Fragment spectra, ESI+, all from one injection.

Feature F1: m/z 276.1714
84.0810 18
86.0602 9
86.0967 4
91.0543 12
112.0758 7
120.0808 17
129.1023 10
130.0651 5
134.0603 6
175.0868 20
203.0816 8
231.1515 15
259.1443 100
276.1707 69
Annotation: Ion formula C15H22N3O2+; adduct and structure open. Class: Carboxylic acids and derivatives. Confidence 1.00. RT = 0.7 min.
Peak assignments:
- 276.1707 = C15H22N3O2+ (precursor)
- 259.1443 = C15H19N2O2+ (loss of NH3)
- 203.0816 = C11H11N2O2+ (loss of C4H11N)
- 175.0868 = C10H11N2O+
- 134.0603 = C8H8NO+
- 130.0651 = C9H8N+
- 129.1023 = C6H13N2O+
- 120.0808 = C8H10N+
- 112.0758 = C6H10NO+
- 91.0543 = C7H7+
- 86.0967 = C5H12N+
- 86.0602 = C4H8NO+
- 84.0810 = C5H10N+
Structure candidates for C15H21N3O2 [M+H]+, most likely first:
- 3-(4-aminobutyl)-6-benzylpiperazine-2,5-dione, NCCCCC1NC(=O)C(Cc2ccccc2)NC1=O, p=41%
- none of these, p=59%

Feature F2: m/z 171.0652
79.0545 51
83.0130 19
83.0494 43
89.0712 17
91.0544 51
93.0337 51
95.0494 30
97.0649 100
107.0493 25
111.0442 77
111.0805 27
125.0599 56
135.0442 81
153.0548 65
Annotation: C8H11O4+; most likely C8H10O4 as [M+H]+. No structure assigned. Confidence 0.75. RT = 0.7 min.
Peak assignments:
- 153.0548 = C8H9O3+ (loss of H2O)
- 135.0442 = C8H7O2+ (loss of 2 H2O)
- 125.0599 = C7H9O2+ (loss of CH2O2)
- 111.0442 = C6H7O2+ (loss of C2H4O2)
- 107.0493 = C7H7O+ (loss of CH2O2 + H2O)
- 97.0649 = C6H9O+ (loss of C2H2O3)
- 95.0494 = C6H7O+ (loss of C2H4O3)
- 93.0337 = C6H5O+ (loss of C2H6O3)
- 91.0544 = C7H7+ (loss of CH4O4)
- 83.0494 = C5H7O+ (loss of C3H4O3)
- 83.0130 = C4H3O2+ (loss of C4H8O2)
- 79.0545 = C6H7+ (loss of C2H4O4)

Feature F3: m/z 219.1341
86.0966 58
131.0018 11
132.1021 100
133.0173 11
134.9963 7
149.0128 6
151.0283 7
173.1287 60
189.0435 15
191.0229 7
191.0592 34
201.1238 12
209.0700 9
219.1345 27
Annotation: Ion formula C9H19N2O4+; adduct and structure open. This ion alone may not settle the call. Confidence 0.94. RT = 0.6 min.
Peak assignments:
- 219.1345 = C9H19N2O4+ (precursor)
- 201.1238 = C9H17N2O3+ (loss of H2O)
- 173.1287 = C8H17N2O2+ (loss of CH2O2)
- 132.1021 = C6H14NO2+ (loss of C3H5NO2)
- 86.0966 = C5H12N+

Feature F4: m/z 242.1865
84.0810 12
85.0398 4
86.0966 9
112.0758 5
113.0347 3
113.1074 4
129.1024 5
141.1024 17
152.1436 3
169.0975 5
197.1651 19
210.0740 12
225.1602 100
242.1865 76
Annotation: C12H24N3O2+; most likely C12H23N3O2 as [M+H]+. No structure assigned. Confidence 0.74. RT = 0.6 min.
Peak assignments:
- 242.1865 = C12H24N3O2+ (precursor)
- 225.1602 = C12H21N2O2+ (loss of NH3)
- 197.1651 = C11H21N2O+ (loss of CH3NO)
- 169.0975 = C8H13N2O2+ (loss of C4H11N)
- 141.1024 = C7H13N2O+
- 129.1024 = C6H13N2O+
- 113.1074 = C6H13N2+
- 112.0758 = C6H10NO+
- 86.0966 = C5H12N+
- 84.0810 = C5H10N+
Structure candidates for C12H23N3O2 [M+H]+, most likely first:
- 3-(4-aminobutyl)-6-(2-methylpropyl)piperazine-2,5-dione, CC(C)CC1NC(=O)C(CCCCN)NC1=O, p=40%
- 3-(4-aminobutyl)-6-[(2S)-butan-2-yl]piperazine-2,5-dione, CCC(C)C1NC(=O)C(CCCCN)NC1=O (in silico), p=10%
- none of these, p=50%

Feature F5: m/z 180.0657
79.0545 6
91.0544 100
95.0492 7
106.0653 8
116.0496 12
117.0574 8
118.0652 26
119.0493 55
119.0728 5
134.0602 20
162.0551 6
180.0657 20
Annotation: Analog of 5-hydroxyindole-3-acetic acid (O=C(O)Cc1c[nH]c2ccc(O)cc12); mass difference -12.0000, -C. Likely C9H9NO3, observed as [M+H]+. Treat the relationship as a lead only. RT = 0.7 min.
Peak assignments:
- 180.0657 = C9H10NO3+ (precursor)
- 134.0602 = C8H8NO+ (loss of CH2O2)
- 119.0493 = C8H7O+ (loss of CH3NO2)
- 118.0652 = C8H8N+ (loss of CH2O3)
- 116.0496 = C8H6N+ (loss of CH2O2 + H2O)
- 106.0653 = C7H8N+ (loss of C2H2O3)
- 91.0544 = C7H7+ (loss of C2H3NO3)
- 79.0545 = C6H7+

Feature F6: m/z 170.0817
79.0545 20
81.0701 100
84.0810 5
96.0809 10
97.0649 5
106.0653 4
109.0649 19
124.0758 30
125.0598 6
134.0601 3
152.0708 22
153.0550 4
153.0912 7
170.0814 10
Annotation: Ion formula C8H12NO3+; adduct and structure open. Confidence 0.98. RT = 0.7 min.
Peak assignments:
- 170.0814 = C8H12NO3+ (precursor)
- 153.0550 = C8H9O3+ (loss of NH3)
- 152.0708 = C8H10NO2+ (loss of H2O)
- 125.0598 = C7H9O2+ (loss of CH3NO)
- 124.0758 = C7H10NO+ (loss of CH2O2)
- 109.0649 = C7H9O+ (loss of CH3NO2)
- 97.0649 = C6H9O+ (loss of C2H3NO2)
- 96.0809 = C6H10N+ (loss of C2H2O3)
- 84.0810 = C5H10N+ (loss of C3H2O3)
- 81.0701 = C6H9+ (loss of C2H3NO3)
- 79.0545 = C6H7+ (loss of C2H5NO3)

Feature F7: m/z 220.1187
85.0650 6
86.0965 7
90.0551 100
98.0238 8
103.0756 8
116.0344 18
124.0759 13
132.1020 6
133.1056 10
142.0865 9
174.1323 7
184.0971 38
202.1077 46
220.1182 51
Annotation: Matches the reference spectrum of pantothenic acid. Formula C9H17NO5, ion [M+H]+, structure CC(C)(CO)C(O)C(=O)NCCC(=O)O. Compound class: Organooxygen compounds. RT = 0.6 min.
Peak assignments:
- 220.1182 = C9H18NO5+ (precursor)
- 202.1077 = C9H16NO4+ (loss of H2O)
- 184.0971 = C9H14NO3+ (loss of 2 H2O)
- 142.0865 = C7H12NO2+ (loss of C2H6O3)
- 124.0759 = C7H10NO+ (loss of C2H8O4)
- 116.0344 = C4H6NO3+ (*C(=O)NCCC(=O)O)
- 103.0756 = C5H11O2+ (*C(O)C(C)(C)CO)
- 98.0238 = C4H4NO2+
- 90.0551 = C3H8NO2+
- 86.0965 = C5H12N+
- 85.0650 = C5H9O+

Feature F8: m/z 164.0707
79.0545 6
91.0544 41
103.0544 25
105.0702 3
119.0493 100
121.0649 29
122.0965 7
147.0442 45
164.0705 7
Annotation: Ion formula C9H10NO2+; adduct and structure open. This ion alone may not settle the call. Confidence 0.97. RT = 0.6 min.
Peak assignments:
- 164.0705 = C9H10NO2+ (precursor)
- 147.0442 = C9H7O2+ (loss of NH3)
- 121.0649 = C8H9O+ (loss of HNCO)
- 119.0493 = C8H7O+ (loss of CH3NO)
- 103.0544 = C8H7+ (loss of CH3NO2)
- 91.0544 = C7H7+ (loss of C2H3NO2)
- 79.0545 = C6H7+ (loss of C3H3NO2)

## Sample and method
Sample origin: Amycolatopsis
Mass spectrometer: Q-Exactive
Study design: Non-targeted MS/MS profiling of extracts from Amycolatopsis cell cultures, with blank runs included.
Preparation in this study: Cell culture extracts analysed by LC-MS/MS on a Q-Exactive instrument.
Method: Q-Exactive LC-MS/MS
Material: cell culture extract
Title: Amycolatopsis Extracts
Repository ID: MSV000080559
